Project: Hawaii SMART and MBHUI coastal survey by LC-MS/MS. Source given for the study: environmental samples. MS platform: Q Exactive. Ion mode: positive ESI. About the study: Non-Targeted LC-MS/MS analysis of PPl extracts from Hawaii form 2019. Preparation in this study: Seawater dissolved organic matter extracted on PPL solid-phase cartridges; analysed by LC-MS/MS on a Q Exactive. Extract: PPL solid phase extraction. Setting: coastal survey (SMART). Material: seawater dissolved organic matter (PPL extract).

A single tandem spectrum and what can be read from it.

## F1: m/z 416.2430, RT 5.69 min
+++, 50-100% | 98.0969 [C6H12N+]
++, 15-50% | 107.0496 [C7H7O+] 287.1278 [C17H19O4+] 416.2394 [precursor]
+, 0-15% | 79.0549 81.0704 95.0499 107.0860 110.0965 111.0446 124.1123 136.1122 147.0802 148.1119 [C10H14N+] 149.0968 161.0963 175.1118 187.1120 [C13H15O+] 193.0861 [C11H13O3+] 204.1382 259.1332 317.1408 335.1489 363.1410 363.1848 381.1515 398.2296 398.2725
Interpretation: Ion C24H34NO5+, likely [M+H]+ of C24H33NO5; structure open. (p = 0.77)
